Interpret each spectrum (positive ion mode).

{"Spectrum": "F1", "PrecursorMz": 289.1757, "ChargeState": "1+", "peak_mz": [85.0650,95.0492,96.0810,100.0757,111.0441,112.0758,114.0914,127.0754,128.0707,140.0708,144.1021,157.0972,162.1127,204.1023,222.1127,226.1438,228.1230,240.1234,254.1388,257.1498,271.1654,272.1495], "rel_int": [0.55,0.16,0.08,0.55,0.28,0.79,0.58,0.64,0.51,0.09,0.42,0.10,0.10,0.15,0.54,0.09,0.08,0.54,0.98,0.68,1.00,0.69], "annotation": ["C5H9O+","C6H7O+","C6H10N+","C5H10NO+","C6H7O2+","C6H10NO+","C6H12NO+","C7H11O2+","C6H10NO2+","C7H10NO2+","C7H14NO2+","C7H13N2O2+","C7H16NO3+","C12H14NO2+","C12H16NO3+","C12H20NO3+","C11H18NO4+","C12H18NO4+","C13H20NO4+","C12H21N2O4+","C13H23N2O4+","C13H22NO5+"]}
-> Ion formula C13H25N2O5+; adduct and structure open. Confidence 0.98. Elutes at 184 s.

{"Spectrum": "F2", "PrecursorMz": 287.1599, "ChargeState": "1+", "peak_mz": [83.0493,97.0650,99.0442,100.0758,111.0441,114.0913,115.0947,128.0706,131.0702,131.1182,143.0703,145.0976,156.1021,157.1062,160.0973,163.0757,177.0907,205.0864,238.1077,242.1577,255.1347,270.1334], "rel_int": [0.05,0.03,0.04,0.19,1.00,0.25,0.19,0.71,0.04,0.04,0.20,0.06,0.05,0.09,0.09,0.03,0.04,0.04,0.41,0.05,0.05,0.12], "annotation": ["C5H7O+","","","C5H10NO+","C6H7O2+","C6H12NO+","","C6H10NO2+","","","C7H11O3+","C6H13N2O2+","C8H14NO2+","","C7H14NO3+","","","C12H13O3+","C12H16NO4+","","C12H19N2O4+","C13H20NO5+"]}
-> Ion formula probably C13H23N2O5+. Confidence 0.85. Elutes at 186 s.

{"Spectrum": "F3", "PrecursorMz": 255.1704, "ChargeState": "1+", "peak_mz": [83.0857,96.0807,100.1121,128.1071,145.1335,219.1144,227.1754,237.1610,255.1703], "rel_int": [0.60,0.03,0.04,1.00,0.03,0.06,0.11,0.04,0.34], "annotation": ["C6H11+","","C6H14N+","C7H14NO+","","","C12H23N2O2+","","C13H23N2O3+ (precursor)"]}
-> Ion formula probably C13H23N2O3+. Possibly formed in the source. Confidence 0.80. Elutes at 189 s.

{"Spectrum": "F4", "PrecursorMz": 213.1097, "ChargeState": "1+", "peak_mz": [81.0701,87.0441,88.0758,93.0698,95.0854,97.0650,100.1118,107.0856,109.0646,121.0648,123.0804,135.0804,139.0755,141.1331,149.0963,153.0911,167.0709,167.1066,168.1019,177.0913,195.1024,213.1101], "rel_int": [0.04,0.04,0.06,0.08,0.05,0.04,0.07,0.08,0.05,0.07,0.05,0.07,0.42,0.04,0.05,0.10,0.07,0.05,0.04,0.08,0.09,1.00], "annotation": ["C6H9+","C4H7O2+","","C7H9+","C7H11+","C6H9O+","","C8H11+","C7H9O+","C8H9O+","C8H11O+","C9H11O+","C8H11O2+","","","C9H13O2+","","","","","","C9H18NaO4+ (precursor)"]}
-> Ion formula C9H18NaO4+; adduct and structure open. This ion alone may not settle the call. Confidence 0.96. Elutes at 198 s.

{"Spectrum": "F5", "PrecursorMz": 286.2126, "ChargeState": "1+", "peak_mz": [83.0857,100.0758,100.1121,111.0442,128.0707,142.1228,159.1493,210.1490,228.1597,241.1555,269.1861,286.2122], "rel_int": [0.04,0.03,0.27,0.04,0.05,1.00,0.18,0.20,0.14,0.03,0.72,0.27], "annotation": ["C6H11+","","C6H14N+","","C6H10NO2+","C8H16NO+","C8H19N2O+","C12H20NO2+","C12H22NO3+","","C14H25N2O3+","C14H28N3O3+ (precursor)"]}
-> C14H28N3O3+; most likely C14H27N3O3 as [M+H]+. No structure assigned. Confidence 0.84. Elutes at 200 s.
Ranked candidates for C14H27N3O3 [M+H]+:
- CC(=O)NCCCCCCNC(=O)CCCCC(N)=O (in silico), p=0.19
- other, p=0.81

{"Spectrum": "F6", "PrecursorMz": 327.2013, "ChargeState": "1+", "peak_mz": [89.0598,98.9842,114.0914,133.0860,159.0802,173.0958,175.0759,177.0900,177.1124,203.1067,245.1177,249.0749,263.0928,264.1237,282.1335,292.1187,309.1025,309.1438,309.2177,310.0938,310.1300,327.1992], "rel_int": [1.00,0.22,0.14,0.65,0.06,0.06,0.07,0.06,0.11,0.06,0.07,0.07,0.11,0.09,0.08,0.13,0.10,0.15,0.06,0.06,0.22,0.29], "annotation": ["C4H9O2+ from *CCOCCO","","","C6H13O3+ from *CCOCCOCCO","C11H11O+","C12H13O+","C11H11O2+","","C8H17O4+ from *CCOCCOCCOCCO","","","","","","","","","","","","","C14H31O8+ (precursor)"]}
-> [M+H]+ of C14H30O8: heptaethylene glycol, OCCOCCOCCOCCOCCOCCOCCO. Likely class: Organooxygen compounds. Confidence 1.00. Elutes at 201 s.
Ranked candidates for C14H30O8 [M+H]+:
- heptaethylene glycol, OCCOCCOCCOCCOCCOCCOCCO, p=1.00
- other, p=0.00

{"Spectrum": "F7", "PrecursorMz": 268.1156, "ChargeState": "1+", "peak_mz": [81.0703,89.0599,99.0805,103.0752,114.0917,137.0214,143.1065,154.0839,176.1064,190.1224,204.1014,208.0970,222.1128,222.1493,223.1548,236.1400,240.1705,250.1065,250.1455,250.1798,251.1390,268.1156], "rel_int": [0.01,0.04,0.02,0.02,0.01,0.04,0.03,0.22,0.01,0.02,0.01,0.02,0.02,0.01,0.09,0.01,0.03,0.06,0.02,0.03,0.02,1.00], "annotation": ["C6H9+","C4H9O2+","C6H11O+","C5H11O2+","C6H12NO+","C5H6NaO3+","C8H15O2+","C6H13NNaO2+","C11H14NO+","","","C11H14NO3+","","","","","","","","","","C11H19NNaO5+ (precursor)"]}
-> C11H19NNaO5+; most likely C11H19NO5 as [M+Na]+. No structure assigned. Confidence 0.97. Elutes at 202 s.

{"Spectrum": "F8", "PrecursorMz": 394.1609, "ChargeState": "1+", "peak_mz": [83.0608,95.0605,96.0445,109.0764,113.0711,114.0554,125.0711,137.0710,138.0551,155.0816,167.0817,178.0977,179.0818,196.1082,197.0923,238.1187,256.1294,349.1401,376.1039,376.1487,377.1285], "rel_int": [0.03,0.12,0.55,0.07,0.20,0.06,0.43,0.49,0.39,1.00,0.65,0.13,0.04,0.32,0.74,0.16,0.40,0.04,0.03,0.05,0.06], "annotation": ["","C5H7N2+","C5H6NO+","C6H9N2+","C5H9N2O+","C5H8NO2+","C6H9N2O+","C7H9N2O+","C7H8NO2+","C7H11N2O2+","C8H11N2O2+","C9H12N3O+","C9H11N2O2+","C9H14N3O2+","C9H13N2O3+","C11H16N3O3+","C11H18N3O4+","","","",""]}
-> Ion formula probably C18H24N3O7+. Confidence 0.60. Elutes at 204 s.

{"Spectrum": "F9", "PrecursorMz": 344.2179, "ChargeState": "1+", "peak_mz": [83.0857,89.0598,100.0394,100.1121,114.0915,128.0707,131.1181,133.0860,182.1178,182.1532,199.1441,200.1282,210.1491,214.1441,217.1551,227.1755,244.2021,309.1812,326.2076,326.2446,327.1921,344.2200], "rel_int": [0.14,0.20,0.44,0.17,0.63,0.13,0.12,0.16,1.00,0.12,0.14,0.28,0.34,0.11,0.14,0.20,0.38,0.50,0.37,0.25,0.60,0.23], "annotation": ["C6H11+","C4H9O2+","C4H6NO2+","C6H14N+","C6H12NO+","C6H10NO2+","C6H15N2O+","C6H13O3+","C10H16NO2+","C11H20NO+","C10H19N2O2+","C10H18NO3+","C12H20NO2+","C11H20NO3+","C10H21N2O3+","C12H23N2O2+","C12H26N3O2+","C16H25N2O4+","C16H28N3O4+","","C16H27N2O5+","C16H30N3O5+ (precursor)"]}
-> C16H30N3O5+; most likely C16H29N3O5 as [M+H]+. No structure assigned. Confidence 0.93. Elutes at 207 s.

{"Spectrum": "F10", "PrecursorMz": 354.2388, "ChargeState": "1+", "peak_mz": [100.0758,100.1121,111.0442,112.0760,128.0706,140.0708,182.1541,209.1653,210.1490,227.1759,228.1600,273.1133,290.1050,309.1462,318.1339,319.1209,336.1143,336.1464,336.2262,337.1332,337.2114,354.2361], "rel_int": [0.07,0.13,0.12,0.05,0.20,0.08,0.33,0.13,1.00,0.16,0.06,0.05,0.05,0.09,0.05,0.11,0.10,0.10,0.11,0.12,0.31,0.25], "annotation": ["C5H10NO+","C6H14N+","C6H7O2+","C6H10NO+","C6H10NO2+","C7H10NO2+","C11H20NO+","C12H21N2O+","C12H20NO2+","C12H23N2O2+","C12H22NO3+","","","","","","","","","","C18H29N2O4+","C18H32N3O4+ (precursor)"]}
-> Ion formula C18H32N3O4+; adduct and structure open. Confidence 0.99. Elutes at 209 s.

{"Spectrum": "F11", "PrecursorMz": 325.1758, "ChargeState": "1+", "peak_mz": [114.0916,152.1073,179.1182,194.1176,195.1202,220.0969,234.1128,251.1395,261.1174,262.1068,264.1239,266.1627,279.1342,280.1189,289.1123,289.1494,293.1491,307.1282,307.1658,308.1142,310.1530,325.1763], "rel_int": [0.02,0.02,0.02,0.03,0.05,0.02,0.03,0.20,0.02,0.03,0.02,0.18,0.04,0.06,0.02,0.02,0.03,0.09,0.02,0.07,0.14,1.00], "annotation": ["C6H12NO+","C9H14NO+","C10H15N2O+","C11H16NO2+","","C12H14NO3+","C13H16NO3+","C13H19N2O3+","","C14H16NO4+","C14H18NO4+","C14H22N2O3+•","C14H19N2O4+","C14H18NO5+","","","C15H21N2O4+","","C16H23N2O4+","","C15H22N2O5+•","C16H25N2O5+ (precursor)"]}
-> Ion formula probably C16H25N2O5+. Confidence 0.69. Elutes at 213 s.

{"Spectrum": "F12", "PrecursorMz": 232.1656, "ChargeState": "1+", "peak_mz": [95.0856,109.1013,154.1228,158.1177,159.1018,172.1333,173.1173,214.1552,215.1282,232.1682], "rel_int": [0.11,0.09,0.37,0.04,0.05,0.96,0.03,1.00,0.03,0.12], "annotation": ["C7H11+","C8H13+","C9H16NO+","C8H16NO2+","C8H15O3+","C9H18NO2+","","C10H20N3O2+","","C10H22N3O3+ (precursor)"]}
-> C10H22N3O3+; most likely C10H21N3O3 as [M+H]+. No structure assigned. Confidence 0.94. Elutes at 214 s.

{"Spectrum": "F13", "PrecursorMz": 214.1550, "ChargeState": "1+", "peak_mz": [98.0966,99.0439,100.1122,109.0652,109.1012,124.0757,137.0966,138.0914,140.0705,151.0756,154.0867,154.1228,156.1023,168.1012,168.1388,172.1334,179.1067,182.0807,196.1332,197.0808,197.1172,214.1556], "rel_int": [0.08,0.04,0.11,0.05,0.16,0.05,0.05,0.09,0.06,0.07,0.09,0.67,0.07,0.05,0.05,1.00,0.06,0.06,0.12,0.07,0.07,0.31], "annotation": ["C6H12N+","C5H7O2+","C6H14N+","C7H9O+","C8H13+","C7H10NO+","C9H13O+","C8H12NO+","C7H10NO2+","","C8H12NO2+","C9H16NO+","C8H14NO2+","C9H14NO2+","","C9H18NO2+","","","","","","C10H20N3O2+ (precursor)"]}
-> Ion formula C10H20N3O2+; adduct and structure open. This ion alone may not settle the call. Confidence 0.97. Elutes at 214 s.

{"Spectrum": "F14", "PrecursorMz": 303.1915, "ChargeState": "1+", "peak_mz": [114.0915,214.1438,224.1285,242.1389], "rel_int": [1.00,0.06,0.04,0.39], "annotation": ["C6H12NO+","C11H20NO3+","","C12H20NO4+"]}
-> Ion formula probably C14H27N2O5+. Confidence 0.70. Elutes at 221 s.

{"Spectrum": "F15", "PrecursorMz": 370.2339, "ChargeState": "1+", "peak_mz": [83.0857,100.1121,101.0598,126.0914,128.0706,144.0656,156.0656,180.1382,208.1333,210.1490,226.1439,228.1595,243.1705,353.2073,370.2342], "rel_int": [0.05,0.13,0.06,0.25,0.03,0.10,0.14,0.03,0.07,0.06,1.00,0.03,0.25,0.60,0.21], "annotation": ["C6H11+","C6H14N+","C5H9O2+","C7H12NO+","","C6H10NO3+","C7H10NO3+","","C12H18NO2+","C12H20NO2+","C12H20NO3+","","C12H23N2O3+","C18H29N2O5+","C18H32N3O5+ (precursor)"]}
-> Ion formula C18H32N3O5+; adduct and structure open. Confidence 0.91. Elutes at 223 s.

{"Spectrum": "F16", "PrecursorMz": 443.2865, "ChargeState": "1+", "peak_mz": [100.1122,111.0444,128.0707,182.0814,182.1541,200.0923,209.1653,210.1491,227.1757,228.1595,244.2022,299.1962,316.2230,337.2118,354.2390,362.1292,380.1376,408.1345,408.2505,425.2754,426.2596,443.2852], "rel_int": [0.23,0.16,0.20,0.30,0.22,0.18,0.12,1.00,0.18,0.10,0.22,0.15,0.22,0.23,0.12,0.07,0.06,0.12,0.08,0.24,0.35,0.42], "annotation": ["C6H14N+","C6H7O2+","C6H10NO2+","C9H12NO3+","C11H20NO+","C9H14NO4+","C12H21N2O+","C12H20NO2+","C12H23N2O2+","C12H22NO3+","C12H26N3O2+","C15H27N2O4+","C15H30N3O4+","C18H29N2O4+","C18H32N3O4+","","","","C21H34N3O5+","C21H37N4O5+","C21H36N3O6+","C21H39N4O6+ (precursor)"]}
-> C21H39N4O6+; most likely C21H38N4O6 as [M+H]+. No structure assigned. Confidence 0.87. Elutes at 225 s.

{"Spectrum": "F17", "PrecursorMz": 345.2018, "ChargeState": "1+", "peak_mz": [86.0602,114.0914,150.0915,178.0864,196.0969,214.1077,214.1429,224.1283,242.1388,327.1919,345.2029], "rel_int": [0.58,1.00,0.07,0.11,0.05,0.06,0.03,0.04,0.15,0.03,0.25], "annotation": ["C4H8NO+","C6H12NO+","C9H12NO+","C10H12NO2+","C10H14NO3+","C10H16NO4+","","","C12H20NO4+","","C16H29N2O6+ (precursor)"]}
-> C16H29N2O6+; most likely C16H28N2O6 as [M+H]+. No structure assigned. Confidence 1.00. Elutes at 226 s.
Ranked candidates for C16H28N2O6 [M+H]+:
- O=C(O)CCCNC(=O)CCCCCCC(=O)NCCCC(=O)O, p=0.15
- O=C(O)CCCCCNC(=O)CCCCC(=O)NCCCC(=O)O (in silico), p=0.14
- other, p=0.71

{"Spectrum": "F18", "PrecursorMz": 300.2281, "ChargeState": "1+", "peak_mz": [83.0857,86.0602,100.0758,100.1122,111.0442,114.0914,128.0707,156.1385,173.1650,182.1540,210.1490,227.1757,228.1596,283.2019,300.2283], "rel_int": [0.04,0.07,0.04,0.52,0.03,0.03,0.07,1.00,0.20,0.06,0.32,0.05,0.23,0.70,0.30], "annotation": ["C6H11+","C4H8NO+","","C6H14N+","","","C6H10NO2+","C9H18NO+","C9H21N2O+","C11H20NO+","C12H20NO2+","C12H23N2O2+","C12H22NO3+","C15H27N2O3+","C15H30N3O3+ (precursor)"]}
-> C15H30N3O3+; most likely C15H29N3O3 as [M+H]+. No structure assigned. Confidence 0.87. Elutes at 228 s.

{"Spectrum": "F19", "PrecursorMz": 305.2071, "ChargeState": "1+", "peak_mz": [114.0915,214.1439,224.1283,242.1388,260.1495], "rel_int": [1.00,0.04,0.04,0.18,0.24], "annotation": ["C6H12NO+","C11H20NO3+","","C12H20NO4+","C12H22NO5+"]}
-> Ion formula C14H29N2O5+; adduct and structure open. Confidence 0.97. Elutes at 229 s.
Ranked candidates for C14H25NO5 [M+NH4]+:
- O=C(O)CCCCCCC(=O)NCCCCCC(=O)O (in silico), p=0.12
- other, p=0.88

{"Spectrum": "F20", "PrecursorMz": 227.1392, "ChargeState": "1+", "peak_mz": [83.0857,100.0394,100.1121,140.0707,141.0548,182.0813,182.1177,199.1442,209.1650,227.1425], "rel_int": [0.10,0.22,1.00,0.21,0.05,0.04,0.05,0.27,0.33,0.06], "annotation": ["C6H11+","C4H6NO2+","C6H14N+","C7H10NO2+","C7H9O3+","C9H12NO3+","C10H16NO2+","C10H19N2O2+","",""]}
-> Ion formula C11H19N2O3+; adduct and structure open. Confidence 0.99. Elutes at 232 s.

{"Spectrum": "F21", "PrecursorMz": 415.2917, "ChargeState": "1+", "peak_mz": [89.0599,98.0964,100.1121,111.0443,112.1122,128.0706,133.0861,140.0705,182.1542,209.1650,210.1490,227.1757,228.1604,239.1769,256.2022,334.1341,336.2287,337.2125,354.2391,362.1309,380.1422,383.2649], "rel_int": [0.39,0.04,0.08,0.07,0.16,0.15,0.23,0.04,0.17,0.08,1.00,0.22,0.07,0.05,0.65,0.05,0.09,0.38,0.69,0.07,0.09,0.07], "annotation": ["","C6H12N+","C6H14N+","C6H7O2+","C7H14N+","C6H10NO2+","","C7H10NO2+","C11H20NO+","C12H21N2O+","C12H20NO2+","C12H23N2O2+","C12H22NO3+","","C13H26N3O2+","","C18H30N3O3+","C18H29N2O4+","C18H32N3O4+","","","C19H35N4O4+"]}
-> Ion formula C20H39N4O5+; adduct and structure open. Confidence 0.94. Elutes at 233 s.

{"Spectrum": "F22", "PrecursorMz": 457.3023, "ChargeState": "1+", "peak_mz": [86.0602,100.0758,100.1122,111.0443,114.0914,128.0708,150.0912,178.0869,182.1541,209.1654,210.1490,227.1753,228.1595,244.2023,312.2274,330.2390,337.2126,354.2393,355.2228,422.2651,439.2903,440.2753], "rel_int": [0.45,0.14,0.24,0.09,0.08,0.13,0.06,0.08,0.20,0.12,1.00,0.18,0.13,0.19,0.07,0.15,0.36,0.15,0.05,0.12,0.13,0.13], "annotation": ["C4H8NO+","C5H10NO+","C6H14N+","C6H7O2+","C6H12NO+","C6H10NO2+","C9H12NO+","C10H12NO2+","C11H20NO+","C12H21N2O+","C12H20NO2+","C12H23N2O2+","C12H22NO3+","C12H26N3O2+","C16H30N3O3+","C16H32N3O4+","C18H29N2O4+","C18H32N3O4+","C18H31N2O5+","C22H36N3O5+","","C22H38N3O6+"]}
-> C22H41N4O6+; most likely C22H40N4O6 as [M+H]+. No structure assigned. Confidence 0.98. Elutes at 237 s.
Ranked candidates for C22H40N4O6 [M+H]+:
- NC(=O)CCCCC(=O)NCCCCCCNC(=O)CCCCC(=O)NCCCC(=O)O (in silico), p=0.16
- other, p=0.84

{"Spectrum": "F23", "PrecursorMz": 288.1442, "ChargeState": "1+", "peak_mz": [83.0493,100.0759,111.0442,114.0915,115.0949,128.0707,129.0546,142.1233,143.0706,143.1263,146.0812,160.0969,161.0807,207.1018,225.1121,235.0963,238.1076,253.1075,256.1182,270.1331,270.1894,271.1177], "rel_int": [0.13,0.10,1.00,0.20,0.12,0.53,0.07,0.10,0.14,0.10,0.10,0.15,0.09,0.10,0.11,0.18,0.28,0.27,0.10,0.16,0.12,0.17], "annotation": ["C5H7O+","C5H10NO+","C6H7O2+","C6H12NO+","","C6H10NO2+","C6H9O3+","C8H16NO+","C7H11O3+","","C6H12NO3+","C7H14NO3+","C7H13O4+","C12H15O3+","C12H17O4+","C13H15O4+","C12H16NO4+","C13H17O5+","C12H18NO5+","C13H20NO5+","","C13H19O6+"]}
-> Ion formula C13H22NO6+; adduct and structure open. Confidence 1.00. Elutes at 238 s.

{"Spectrum": "F24", "PrecursorMz": 354.2383, "ChargeState": "1+", "peak_mz": [100.0757,100.1121,111.0442,126.0915,128.0706,140.0708,182.1540,209.1651,210.1490,227.1759,228.1592,273.1137,301.1432,308.1131,318.0974,319.1190,336.1079,336.1454,336.2264,337.1309,337.2122,354.2378], "rel_int": [0.06,0.15,0.13,0.04,0.21,0.08,0.31,0.12,1.00,0.15,0.06,0.04,0.04,0.08,0.05,0.07,0.23,0.06,0.08,0.08,0.34,0.25], "annotation": ["C5H10NO+","C6H14N+","C6H7O2+","C7H12NO+","C6H10NO2+","C7H10NO2+","C11H20NO+","C12H21N2O+","C12H20NO2+","C12H23N2O2+","C12H22NO3+","","","","","","","","","","C18H29N2O4+","C18H32N3O4+ (precursor)"]}
-> Ion formula C18H32N3O4+; adduct and structure open. Confidence 0.99. Elutes at 240 s.

{"Spectrum": "F25", "PrecursorMz": 402.2598, "ChargeState": "1+", "peak_mz": [100.1122,126.0914,156.0657,208.1333,210.1491,225.1601,226.1440,228.1597,240.1595,243.1706,253.1546,257.1863,303.1233,321.1339,349.1283,352.2235,353.2072,367.1018,367.1393,367.2213,370.2337,384.2495], "rel_int": [0.41,0.30,0.14,0.30,0.31,0.20,1.00,0.13,0.58,0.27,0.40,0.22,0.18,0.19,0.21,0.21,0.52,0.19,0.26,0.35,0.22,0.94], "annotation": ["C6H14N+","C7H12NO+","C7H10NO3+","C12H18NO2+","C12H20NO2+","C12H21N2O2+","C12H20NO3+","C12H22NO3+","C13H22NO3+","C12H23N2O3+","C13H21N2O3+","C13H25N2O3+","","","","C18H30N3O4+","C18H29N2O5+","","","","C18H32N3O5+","C19H34N3O5+"]}
-> C19H36N3O6+; most likely C19H35N3O6 as [M+H]+. No structure assigned. Confidence 0.85. Elutes at 244 s.

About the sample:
Source given for the study: environmental samples
MS platform: Q Exactive
Setting: coral reef
Material: reef water dissolved organic matter
Data set: Moorea2021 Diel PearlJam Recharge
Keywords: Coral reefs, DOM
Accession: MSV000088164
